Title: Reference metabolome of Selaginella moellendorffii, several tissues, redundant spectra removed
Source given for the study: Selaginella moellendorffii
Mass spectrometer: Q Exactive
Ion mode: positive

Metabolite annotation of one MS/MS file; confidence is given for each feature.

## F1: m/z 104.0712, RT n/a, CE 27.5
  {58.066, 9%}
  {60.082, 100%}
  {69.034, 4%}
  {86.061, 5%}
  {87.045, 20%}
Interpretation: Ion C4H10NO2+, likely [M+H]+ of C4H9NO2; structure open.
Fragment ions: 87.045: C4H7O2+ (loss of NH3); 86.061: C4H8NO+ (loss of H2O); 69.034: C4H5O+ (loss of H2O + NH3); 60.082: C3H10N+ (loss of CO2); 58.066: C3H8N+ (loss of CH2O2)

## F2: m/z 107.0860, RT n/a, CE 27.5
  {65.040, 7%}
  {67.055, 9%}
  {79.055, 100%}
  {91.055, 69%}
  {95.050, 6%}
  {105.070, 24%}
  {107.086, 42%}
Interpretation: Ion formula C8H11+; adduct and structure open.
Chance of each structure for C8H12O [M+H-H2O]+: 2,5-dimethylcyclohexa-2,4-dien-1-ol, CC1=CC=C(C)C(O)C1 (0.07); 1,5-dimethylcyclohexa-2,4-dien-1-ol, CC1=CC=CC(C)(O)C1 (0.06); 1,4-dimethylcyclohexa-2,4-dien-1-ol, CC1=CCC(C)(O)C=C1 (0.05); none of these (0.82)
Fragment ions: 107.086: precursor; 91.055: C7H7+ (loss of CH4); 79.055: C6H7+ (loss of C2H4); 67.055: C5H7+ (loss of C3H4); 65.040: C5H5+ (loss of C3H6)

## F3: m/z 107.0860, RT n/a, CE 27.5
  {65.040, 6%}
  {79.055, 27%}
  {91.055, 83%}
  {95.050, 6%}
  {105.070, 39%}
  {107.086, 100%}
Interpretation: Ion formula C8H11+; adduct and structure open.
Chance of each structure for C8H12O [M+H-H2O]+: 2,5-dimethylcyclohexa-2,4-dien-1-ol, CC1=CC=C(C)C(O)C1 (0.07); 1,5-dimethylcyclohexa-2,4-dien-1-ol, CC1=CC=CC(C)(O)C1 (0.06); 1,4-dimethylcyclohexa-2,4-dien-1-ol, CC1=CCC(C)(O)C=C1 (0.05); none of these (0.82)
Fragment ions: 107.086: precursor; 91.055: C7H7+ (loss of CH4); 79.055: C6H7+ (loss of C2H4); 65.040: C5H5+ (loss of C3H6)

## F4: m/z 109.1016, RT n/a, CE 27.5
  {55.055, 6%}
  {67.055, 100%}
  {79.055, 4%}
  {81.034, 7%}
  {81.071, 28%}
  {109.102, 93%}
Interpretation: Ion formula C8H13+; adduct and structure open.
Fragment ions: 109.102: precursor; 81.071: C6H9+ (loss of C2H4); 79.055: C6H7+ (loss of C2H6); 67.055: C5H7+ (loss of C3H6); 55.055: C4H7+ (loss of C4H6)

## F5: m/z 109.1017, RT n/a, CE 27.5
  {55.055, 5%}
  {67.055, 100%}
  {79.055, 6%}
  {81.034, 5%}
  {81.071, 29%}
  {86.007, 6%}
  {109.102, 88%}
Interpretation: Ion formula C8H13+; adduct and structure open.
Fragment ions: 109.102: precursor; 81.071: C6H9+ (loss of C2H4); 79.055: C6H7+ (loss of C2H6); 67.055: C5H7+ (loss of C3H6); 55.055: C4H7+ (loss of C4H6)

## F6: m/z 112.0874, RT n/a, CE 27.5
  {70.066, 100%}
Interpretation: Ion formula C5H10N3+; adduct and structure open.
Fragment ions: 70.066: C4H8N+ (loss of CH2N2)

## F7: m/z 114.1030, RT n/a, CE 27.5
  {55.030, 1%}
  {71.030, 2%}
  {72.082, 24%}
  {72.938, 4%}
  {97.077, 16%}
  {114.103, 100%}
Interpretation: Ion C5H12N3+, likely [M+H]+ of C5H11N3; structure open.
Chance of each structure for C5H11N3 [M+H]+: 2-but-3-enylguanidine, C=CCCN=C(N)N (0.05); pyrrolidine-1-carboximidamide, N=C(N)N1CCCC1 (0.05); 4,5,6,7-tetrahydro-1H-1,3-diazepin-2-amine, NC1=NCCCCN1 (0.03); none of these (0.87)
Fragment ions: 114.103: precursor; 97.077: C5H9N2+ (loss of NH3); 72.082: C4H10N+ (loss of CH2N2); 55.030: C2H3N2+ (loss of C3H9N)

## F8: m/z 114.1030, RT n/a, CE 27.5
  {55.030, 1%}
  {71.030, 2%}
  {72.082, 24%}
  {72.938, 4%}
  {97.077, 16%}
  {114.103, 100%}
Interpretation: Ion C5H12N3+, likely [M+H]+ of C5H11N3; structure open.
Chance of each structure for C5H11N3 [M+H]+: 2-but-3-enylguanidine, C=CCCN=C(N)N (0.05); pyrrolidine-1-carboximidamide, N=C(N)N1CCCC1 (0.05); 4,5,6,7-tetrahydro-1H-1,3-diazepin-2-amine, NC1=NCCCCN1 (0.03); none of these (0.87)
Fragment ions: 114.103: precursor; 97.077: C5H9N2+ (loss of NH3); 72.082: C4H10N+ (loss of CH2N2); 55.030: C2H3N2+ (loss of C3H9N)
